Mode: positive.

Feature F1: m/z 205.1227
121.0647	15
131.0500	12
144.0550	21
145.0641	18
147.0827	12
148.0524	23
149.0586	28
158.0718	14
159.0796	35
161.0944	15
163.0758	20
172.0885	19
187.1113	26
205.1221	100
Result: Composition C13H17O2+; not identified further. Estimated probability 0.99. Elutes at 8.0 min.
Peak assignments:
121.0647 C8H9O+
131.0500 C9H7O+
145.0641 C10H9O+
148.0524 C9H8O2+•
149.0586 C9H9O2+
158.0718 C11H10O+•
159.0796 C11H11O+
163.0758 C10H11O2+
172.0885 C12H12O+•
187.1113 C13H15O+
205.1221 precursor

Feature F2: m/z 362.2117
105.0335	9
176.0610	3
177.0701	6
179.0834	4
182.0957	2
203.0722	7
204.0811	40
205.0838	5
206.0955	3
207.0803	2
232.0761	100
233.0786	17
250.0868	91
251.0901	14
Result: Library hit: Octocrylene; C24H27NO2; [M+H]+; c1cccc(C(=C(C#N)C(=O)OCC(CC)CCCC)c2ccccc2)c1. Elutes at 8.1 min.
Peak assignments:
105.0335 C7H5O+
177.0701 C14H9+
182.0957 C13H12N+
204.0811 C15H10N+ (piece *C(C#N)=C(c1ccccc1)c1ccccc1)
206.0955 C15H12N+ (piece *C(C#N)=C(c1ccccc1)c1ccccc1)
207.0803 C15H11O+
232.0761 C16H10NO+ (piece *C(=O)C(C#N)=C(c1ccccc1)c1ccccc1)
250.0868 C16H12NO2+ (piece *OC(=O)C(C#N)=C(c1ccccc1)c1ccccc1)

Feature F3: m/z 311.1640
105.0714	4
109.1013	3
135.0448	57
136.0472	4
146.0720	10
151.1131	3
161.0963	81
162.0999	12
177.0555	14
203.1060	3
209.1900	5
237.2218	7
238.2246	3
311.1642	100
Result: C20H22O3, seen as [M+H]+. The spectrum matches Avobenzone, COc1ccc(C(=O)CC(=O)c2ccc(C(C)(C)C)cc2)cc1 (MSI level 2). Elutes at 7.8 min.
Peak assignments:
135.0448 C8H7O2+ methylenedioxybenzyl or methoxybenzoyl
146.0720 C10H10O+•
161.0963 C11H13O+ (piece *C(=O)c1ccc(C(C)(C)C)cc1)
177.0555 C10H9O3+ (piece *C(=O)CC(=O)c1ccc(OC)cc1)
203.1060 C13H15O2+ (piece *C(=O)CC(=O)c1ccc(C(C)(C)C)cc1)
311.1642 precursor

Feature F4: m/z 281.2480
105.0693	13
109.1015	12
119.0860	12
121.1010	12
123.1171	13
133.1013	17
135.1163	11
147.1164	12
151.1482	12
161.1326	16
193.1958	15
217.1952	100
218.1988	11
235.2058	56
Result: Composition C18H33O2+; not identified further. Estimated probability 1.00. Elutes at 8.8 min.
Peak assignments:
105.0693 C8H9+
109.1015 C8H13+
119.0860 C9H11+
121.1010 C9H13+
123.1171 C9H15+
133.1013 C10H13+
135.1163 C10H15+
147.1164 C11H15+
151.1482 C11H19+
193.1958 C14H25+
217.1952 C16H25+
235.2058 C16H27O+

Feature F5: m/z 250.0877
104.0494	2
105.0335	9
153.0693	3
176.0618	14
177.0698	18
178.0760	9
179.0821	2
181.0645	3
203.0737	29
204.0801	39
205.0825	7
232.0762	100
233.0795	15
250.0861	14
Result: Level 3: C16H11NO2 | [M+H]+ | 2-Cyano-3,3-diphenylacrylic acid or isomer | N#CC(C(=O)O)=C(c1ccccc1)c1ccccc1 May be an in-source fragment of F2. Elutes at 8.1 min.
Peak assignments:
105.0335 C7H5O+
176.0618 C14H8+•
177.0698 C14H9+
203.0737 C15H9N+•
204.0801 C15H10N+
232.0762 C16H10NO+
250.0861 precursor

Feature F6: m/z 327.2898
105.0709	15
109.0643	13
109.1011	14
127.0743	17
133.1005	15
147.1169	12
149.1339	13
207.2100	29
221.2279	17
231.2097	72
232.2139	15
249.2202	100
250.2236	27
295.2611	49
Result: Composition C20H39O3+; not identified further. Estimated probability 0.90. Elutes at 9.4 min.
Peak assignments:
105.0709 C8H9+
109.0643 C7H9O+
109.1011 C8H13+
127.0743 C7H11O2+
133.1005 C10H13+
147.1169 C11H15+
207.2100 C15H27+
231.2097 C17H27+
249.2202 C17H29O+
295.2611 C19H35O2+

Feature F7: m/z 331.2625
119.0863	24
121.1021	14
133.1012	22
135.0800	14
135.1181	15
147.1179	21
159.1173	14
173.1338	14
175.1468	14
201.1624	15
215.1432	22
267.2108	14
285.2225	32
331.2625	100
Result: Composition C22H35O2+; not identified further. Estimated probability 1.00. Elutes at 9.2 min.
Peak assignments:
119.0863 C9H11+
121.1021 C9H13+
133.1012 C10H13+
135.0800 C9H11O+
159.1173 C12H15+
175.1468 C13H19+
201.1624 C15H21+
215.1432 C15H19O+
267.2108 C20H27+
285.2225 C20H29O+
331.2625 precursor

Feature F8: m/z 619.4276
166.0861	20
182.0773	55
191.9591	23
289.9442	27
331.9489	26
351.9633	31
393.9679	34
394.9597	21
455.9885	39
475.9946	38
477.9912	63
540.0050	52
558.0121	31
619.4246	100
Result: Unassigned. Elutes at 9.0 min.

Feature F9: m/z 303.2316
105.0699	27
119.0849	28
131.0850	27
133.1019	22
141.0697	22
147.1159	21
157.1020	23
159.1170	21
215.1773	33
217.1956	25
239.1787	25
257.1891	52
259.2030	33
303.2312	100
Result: Composition C20H31O2+; not identified further. Estimated probability 0.99. Elutes at 7.3 min.
Peak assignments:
105.0699 C8H9+
119.0849 C9H11+
131.0850 C10H11+
133.1019 C10H13+
141.0697 C11H9+
147.1159 C11H15+
157.1020 C12H13+
159.1170 C12H15+
217.1956 C16H25+
239.1787 C18H23+
257.1891 C18H25O+
303.2312 precursor

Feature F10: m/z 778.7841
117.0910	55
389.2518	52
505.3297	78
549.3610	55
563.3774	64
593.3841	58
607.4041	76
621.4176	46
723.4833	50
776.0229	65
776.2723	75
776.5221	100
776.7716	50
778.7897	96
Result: Unassigned. Elutes at 11.1 min.

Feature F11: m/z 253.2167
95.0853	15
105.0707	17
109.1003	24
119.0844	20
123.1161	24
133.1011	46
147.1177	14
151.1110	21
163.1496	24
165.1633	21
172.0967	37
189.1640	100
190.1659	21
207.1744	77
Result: Composition C16H29O2+; not identified further. Estimated probability 1.00. Elutes at 7.9 min.
Peak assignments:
95.0853 C7H11+
105.0707 C8H9+
109.1003 C8H13+
119.0844 C9H11+
123.1161 C9H15+
133.1011 C10H13+
151.1110 C10H15O+
165.1633 C12H21+
189.1640 C14H21+
207.1744 C14H23O+

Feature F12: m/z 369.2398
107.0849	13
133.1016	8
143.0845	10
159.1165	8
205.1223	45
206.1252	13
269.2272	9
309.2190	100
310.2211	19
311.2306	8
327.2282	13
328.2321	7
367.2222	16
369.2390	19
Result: Ion C22H34NaO3+, likely [M+Na]+ of C22H34O3; structure open. Estimated probability 0.91. Elutes at 7.5 min.
Peak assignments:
107.0849 C8H11+
133.1016 C10H13+
143.0845 C11H11+
159.1165 C12H15+
205.1223 C13H17O2+
269.2272 C20H29+
309.2190 C20H30NaO+
327.2282 C20H32NaO2+
369.2390 precursor

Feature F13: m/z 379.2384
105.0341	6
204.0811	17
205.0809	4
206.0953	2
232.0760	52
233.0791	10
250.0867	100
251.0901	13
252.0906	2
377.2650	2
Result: [M+NH4]+ of C24H27NO2: Octocrylene, CCCCC(CC)COC(=O)C(C#N)=C(c1ccccc1)c1ccccc1. Likely class: Benzene and substituted derivatives. Estimated probability 0.93. Elutes at 8.1 min.
Peak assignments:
105.0341 C7H5O+
204.0811 C15H10N+ (piece *C(C#N)=C(c1ccccc1)c1ccccc1)
250.0867 C16H12NO2+ (piece *OC(=O)C(C#N)=C(c1ccccc1)c1ccccc1)
Chance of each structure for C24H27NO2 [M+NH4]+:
Octocrylene, CCCCC(CC)COC(=O)C(C#N)=C(c1ccccc1)c1ccccc1, p=93%
not listed, p=7%

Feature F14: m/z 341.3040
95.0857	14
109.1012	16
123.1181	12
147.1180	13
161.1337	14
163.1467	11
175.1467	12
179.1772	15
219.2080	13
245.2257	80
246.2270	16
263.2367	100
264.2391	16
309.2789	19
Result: Ion C21H41O3+, likely [M+H]+ of C21H40O3; structure open. Likely class: Fatty Acyls. Estimated probability 0.95. Elutes at 10.0 min.
Peak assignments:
95.0857 C7H11+
109.1012 C8H13+
245.2257 C18H29+
263.2367 C18H31O+
309.2789 C20H37O2+

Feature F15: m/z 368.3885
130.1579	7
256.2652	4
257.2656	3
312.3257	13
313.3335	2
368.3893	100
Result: Ion C24H50NO+, likely [M+H]+ of C24H49NO; structure open. Estimated probability 0.99. Elutes at 11.4 min.
Peak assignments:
130.1579 C8H20N+
312.3257 C20H42NO+
368.3893 precursor
Chance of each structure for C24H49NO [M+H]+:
N,N-dibutylhexadecanamide, CCCCCCCCCCCCCCCC(=O)N(CCCC)CCCC, p=29%
CCCCCCCCCCCCCCCC(=O)N(CC(C)C)CC(C)C (in silico), p=10%
not listed, p=61%

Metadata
Species: Cyanobacteria
Mass spectrometer: maXis
Project: Cyanobacteria Plate 32 33 34
Keywords: cyanobacterial extracts
MassIVE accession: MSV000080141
